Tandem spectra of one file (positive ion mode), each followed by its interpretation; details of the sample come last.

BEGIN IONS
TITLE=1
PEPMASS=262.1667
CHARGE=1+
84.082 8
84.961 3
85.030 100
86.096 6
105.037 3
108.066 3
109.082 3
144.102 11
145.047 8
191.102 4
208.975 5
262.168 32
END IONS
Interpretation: Fragments: 144.102 C7H14NO2+, 86.096 C5H12N+, 85.030 C4H5O2+, 84.082 C5H10N+. acylcarnitine; CAR 5:0;O; C12H23NO5; [M+H]+. Observed at 0.5 min.

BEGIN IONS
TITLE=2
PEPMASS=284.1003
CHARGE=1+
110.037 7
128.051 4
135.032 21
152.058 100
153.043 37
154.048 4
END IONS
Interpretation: Likely formula C10H13N5O5 ([M+H]+, ion C10H14N5O5+). Likely class: Purine nucleosides. Estimated probability 0.98. Observed at 0.5 min.
Candidates for C10H13N5O5 [M+H]+, with the chance of each: Guanosine, Nc1nc2c(ncn2C2OC(CO)C(O)C2O)c(=O)[nH]1, p=0.42; something else, p=0.58

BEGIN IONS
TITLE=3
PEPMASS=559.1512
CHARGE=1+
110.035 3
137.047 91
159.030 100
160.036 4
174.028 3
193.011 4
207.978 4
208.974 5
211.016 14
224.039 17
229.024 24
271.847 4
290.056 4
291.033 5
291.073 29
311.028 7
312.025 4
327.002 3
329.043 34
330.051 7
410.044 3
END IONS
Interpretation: Ion formula C20H24N8NaO10+; adduct and structure open. Likely class: Purine nucleosides. Estimated probability 0.99. Observed at 0.5 min.
Candidates for C10H12N4O5 [2M+Na]+, with the chance of each: Inosine, O=c1nc[nH]c2c1ncn2C1OC(CO)C(O)C1O, p=0.30; something else, p=0.70

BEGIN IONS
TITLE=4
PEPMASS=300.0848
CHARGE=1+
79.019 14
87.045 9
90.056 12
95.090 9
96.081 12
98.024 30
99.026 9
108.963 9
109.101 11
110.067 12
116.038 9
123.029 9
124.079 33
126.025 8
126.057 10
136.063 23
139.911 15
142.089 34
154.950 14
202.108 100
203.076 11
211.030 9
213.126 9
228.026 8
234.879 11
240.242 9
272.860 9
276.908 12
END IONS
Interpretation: Likely formula C9H18NO8P ([M+H]+, ion C9H19NO8P+). Estimated probability 0.90. Observed at 0.6 min.
Candidates for C9H18NO8P [M+H]+, with the chance of each: Phosphopantothenic acid, CC(C)(COP(=O)(O)O)C(O)C(=O)NCCC(=O)O, p=0.47; something else, p=0.53

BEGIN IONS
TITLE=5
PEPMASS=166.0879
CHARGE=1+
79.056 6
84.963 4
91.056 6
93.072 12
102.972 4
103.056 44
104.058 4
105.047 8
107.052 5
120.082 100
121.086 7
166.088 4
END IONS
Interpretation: Phenylalanine, C9H11NO2, [M+H]+, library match (level 2). SMILES NC(Cc1ccccc1)C(=O)O. Compound class: Organic acids and derivatives / Carboxylic acids and derivatives. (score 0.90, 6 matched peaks). Observed at 0.7 min.

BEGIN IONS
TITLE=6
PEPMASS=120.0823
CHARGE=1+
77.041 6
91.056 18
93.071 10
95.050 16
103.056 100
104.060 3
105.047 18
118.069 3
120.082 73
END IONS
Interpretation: Ion formula C8H10N+; adduct and structure open. Possibly formed in the source. Estimated probability 1.00. Observed at 0.7 min.

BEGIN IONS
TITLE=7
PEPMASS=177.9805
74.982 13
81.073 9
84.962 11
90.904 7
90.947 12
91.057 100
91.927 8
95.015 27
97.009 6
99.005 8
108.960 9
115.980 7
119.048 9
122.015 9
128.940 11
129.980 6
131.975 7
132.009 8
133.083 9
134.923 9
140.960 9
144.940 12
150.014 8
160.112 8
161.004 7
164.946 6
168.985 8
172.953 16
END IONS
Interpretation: No confident match or formula. Observed at 1.1 min.

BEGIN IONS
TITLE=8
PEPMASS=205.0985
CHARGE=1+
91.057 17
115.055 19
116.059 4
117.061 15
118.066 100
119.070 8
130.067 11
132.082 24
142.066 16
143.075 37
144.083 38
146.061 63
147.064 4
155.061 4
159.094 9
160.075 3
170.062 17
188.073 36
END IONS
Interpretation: Main product ions: 188.073 C11H10NO2+, 146.061 C9H8NO+, 144.083 C10H10N+, 118.066 C8H8N+. [M+H]+, C11H12N2O2, c12ccccc1[nH]cc2CC(N)C(=O)O, Tryptophan [level 2]. (Indoles and derivatives). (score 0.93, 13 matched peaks). Observed at 1.4 min.

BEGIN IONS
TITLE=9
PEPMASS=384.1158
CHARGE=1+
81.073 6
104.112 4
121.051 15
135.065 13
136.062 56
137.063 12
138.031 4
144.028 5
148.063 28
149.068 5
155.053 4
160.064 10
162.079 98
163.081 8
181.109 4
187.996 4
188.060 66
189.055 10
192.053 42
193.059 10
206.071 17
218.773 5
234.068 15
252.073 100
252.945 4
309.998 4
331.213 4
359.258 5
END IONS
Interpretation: Tentative: S-N6-succinyladenosine (C14H17N5O8, [M+H]+), O=C(O)CC(Nc1ncnc2c1ncn2C1OC(CO)C(O)C1O)C(=O)O, or a close isomer. (Nucleosides, nucleotides, and analogues > Purine nucleosides). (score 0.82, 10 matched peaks). Observed at 1.8 min.

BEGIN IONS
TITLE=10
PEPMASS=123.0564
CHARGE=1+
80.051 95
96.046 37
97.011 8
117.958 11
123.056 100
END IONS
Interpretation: Likely formula C6H6N2O ([M+H]+, ion C6H7N2O+). Estimated probability 0.92. Observed at 2.0 min.
Candidates for C6H6N2O [M+H]+, with the chance of each: Nicotinamide, NC(=O)c1cccnc1, p=0.30; Isonicotinamide, NC(=O)c1ccncc1, p=0.30; something else, p=0.40

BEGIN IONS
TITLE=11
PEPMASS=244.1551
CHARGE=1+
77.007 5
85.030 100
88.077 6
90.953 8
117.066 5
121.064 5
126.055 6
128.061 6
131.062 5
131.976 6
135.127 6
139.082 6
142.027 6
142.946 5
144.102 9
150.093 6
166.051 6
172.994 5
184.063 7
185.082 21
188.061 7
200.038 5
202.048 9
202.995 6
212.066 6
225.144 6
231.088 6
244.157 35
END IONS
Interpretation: Assigned ions: 185.082 C9H13O4+, 85.030 C4H5O2+. CAR 5:1, C12H21NO4, [M+H]+; acylcarnitine by its class-specific fragments. The chain is known only by its carbons and double bonds. Observed at 2.2 min.

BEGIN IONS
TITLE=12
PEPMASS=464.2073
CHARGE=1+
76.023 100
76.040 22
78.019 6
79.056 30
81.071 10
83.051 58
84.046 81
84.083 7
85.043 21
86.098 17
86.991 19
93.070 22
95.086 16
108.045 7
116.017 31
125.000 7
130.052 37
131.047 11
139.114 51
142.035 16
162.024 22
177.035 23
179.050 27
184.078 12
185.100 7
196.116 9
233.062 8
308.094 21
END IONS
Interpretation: Likely formula C19H33N3O8S ([M+H]+, ion C19H34N3O8S+). Likely class: Carboxylic acids and derivatives. Estimated probability 0.96. Observed at 2.4 min.
Candidates for C19H33N3O8S [M+H]+, with the chance of each: GSHNA, CCCCCC1OC(O)CC1SCC(NC(=O)CCC(N)C(=O)O)C(=O)NCC(=O)O, p=0.30; 4-hydroxynonenal glutathione, CCCCCC(O)C(CC=O)SCC(NC(=O)CCC(N)C(=O)O)C(=O)NCC(=O)O, p=0.21; something else, p=0.49

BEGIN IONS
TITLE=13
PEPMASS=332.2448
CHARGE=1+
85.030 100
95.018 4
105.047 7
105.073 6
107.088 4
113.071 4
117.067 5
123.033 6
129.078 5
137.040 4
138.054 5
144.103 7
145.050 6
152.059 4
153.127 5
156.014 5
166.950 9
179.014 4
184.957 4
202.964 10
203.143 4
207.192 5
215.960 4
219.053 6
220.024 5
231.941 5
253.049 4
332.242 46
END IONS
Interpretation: Fragments are those of a acylcarnitine. Mass fits CAR 10:0;O, C17H33NO5, as [M+H]+. The places of the oxygens and of any double bond are not determined. Observed at 2.6 min.

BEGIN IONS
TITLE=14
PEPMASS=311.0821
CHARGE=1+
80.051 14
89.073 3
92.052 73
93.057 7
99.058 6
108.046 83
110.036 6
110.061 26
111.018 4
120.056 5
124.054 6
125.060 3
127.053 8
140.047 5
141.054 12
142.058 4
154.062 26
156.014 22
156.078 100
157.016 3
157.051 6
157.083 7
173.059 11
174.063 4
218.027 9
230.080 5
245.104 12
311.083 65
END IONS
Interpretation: C12H14N4O4S, seen as [M+H]+. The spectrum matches Sulfadimethoxine, COc1cc(NS(=O)(=O)c2ccc(N)cc2)nc(OC)n1 (MSI level 2). No standard was run, so an isomer is possible. (Benzenoids > Benzene and substituted derivatives). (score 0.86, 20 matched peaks). Observed at 2.6 min.

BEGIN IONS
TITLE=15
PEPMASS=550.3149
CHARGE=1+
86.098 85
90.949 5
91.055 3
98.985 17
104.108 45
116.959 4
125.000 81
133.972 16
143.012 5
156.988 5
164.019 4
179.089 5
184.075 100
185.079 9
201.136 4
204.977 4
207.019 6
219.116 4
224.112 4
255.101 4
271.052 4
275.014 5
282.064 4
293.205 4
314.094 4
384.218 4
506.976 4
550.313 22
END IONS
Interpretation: Ion formula C26H49NO9P+; adduct and structure open. Likely class: Glycerophospholipids. Estimated probability 0.93. Observed at 2.8 min.

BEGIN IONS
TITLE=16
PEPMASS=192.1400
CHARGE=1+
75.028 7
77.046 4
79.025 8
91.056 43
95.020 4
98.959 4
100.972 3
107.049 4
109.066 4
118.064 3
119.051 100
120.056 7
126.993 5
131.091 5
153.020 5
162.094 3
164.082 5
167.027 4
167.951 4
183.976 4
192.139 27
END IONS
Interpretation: Main product ions: 119.051 C8H7O+, 91.056 C7H7+. Ion formula C12H18NO+; adduct and structure open. Likely class: Benzene and substituted derivatives. Estimated probability 0.95. Observed at 2.9 min.

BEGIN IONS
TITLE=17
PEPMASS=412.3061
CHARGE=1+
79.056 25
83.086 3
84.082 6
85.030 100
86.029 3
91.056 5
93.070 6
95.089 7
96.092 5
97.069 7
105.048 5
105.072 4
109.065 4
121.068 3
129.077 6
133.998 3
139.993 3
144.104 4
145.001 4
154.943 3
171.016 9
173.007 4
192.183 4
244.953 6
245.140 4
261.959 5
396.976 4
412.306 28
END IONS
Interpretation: Fragments are those of a acylcarnitine. Mass fits CAR 16:2;O, C23H41NO5, as [M+H]+. Only the carbons, unsaturation and extra oxygens of the chain are known. Observed at 3.0 min.

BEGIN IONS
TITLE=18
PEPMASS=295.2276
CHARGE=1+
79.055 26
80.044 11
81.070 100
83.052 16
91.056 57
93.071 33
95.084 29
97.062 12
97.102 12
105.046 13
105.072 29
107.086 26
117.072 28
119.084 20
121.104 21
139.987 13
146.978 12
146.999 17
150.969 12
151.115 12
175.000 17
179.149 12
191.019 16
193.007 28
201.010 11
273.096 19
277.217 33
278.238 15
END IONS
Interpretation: Ion formula C18H31O3+; adduct and structure open. Estimated probability 1.00. Observed at 3.1 min.

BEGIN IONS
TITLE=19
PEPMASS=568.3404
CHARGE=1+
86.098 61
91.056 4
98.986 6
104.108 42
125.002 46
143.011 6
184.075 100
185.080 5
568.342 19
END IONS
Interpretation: Assigned ions: 184.075 C5H15NO4P+, 143.011 C2H8O5P+, 125.002 C2H6O4P+, 104.108 C5H14NO+, 98.986 H4O4P+, 86.098 C5H12N+. Lipid: LPC 22:6 (C30H50NO7P, [M+H]+). Observed at 3.3 min.

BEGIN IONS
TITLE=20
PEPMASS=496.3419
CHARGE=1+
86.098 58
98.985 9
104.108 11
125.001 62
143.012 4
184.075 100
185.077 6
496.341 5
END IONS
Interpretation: lysophosphatidylcholine; LPC 16:0; C24H50NO7P; [M+H]+. Observed at 3.4 min.

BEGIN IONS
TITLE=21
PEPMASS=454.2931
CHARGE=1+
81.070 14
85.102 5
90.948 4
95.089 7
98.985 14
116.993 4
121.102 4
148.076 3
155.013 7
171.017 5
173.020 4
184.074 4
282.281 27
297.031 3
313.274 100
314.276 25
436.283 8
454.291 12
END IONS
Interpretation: Fragments: 313.274 C19H37O3+, 282.281 C18H36NO+, 98.985 H4O4P+, 81.070 C6H9+. Lipid: LPE 16:0 (C21H44NO7P, [M+H]+). Branching and the place of the chain on the backbone are not determined. Observed at 3.4 min.

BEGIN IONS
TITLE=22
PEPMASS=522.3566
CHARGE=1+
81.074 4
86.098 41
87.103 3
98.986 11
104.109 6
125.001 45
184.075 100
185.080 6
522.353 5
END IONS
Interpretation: LPC 18:1, C26H52NO7P, [M+H]+; lysophosphatidylcholine by its class-specific fragments. Observed at 3.5 min.

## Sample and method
Acquired on: maXis
Run details: run type: pooled QC
Data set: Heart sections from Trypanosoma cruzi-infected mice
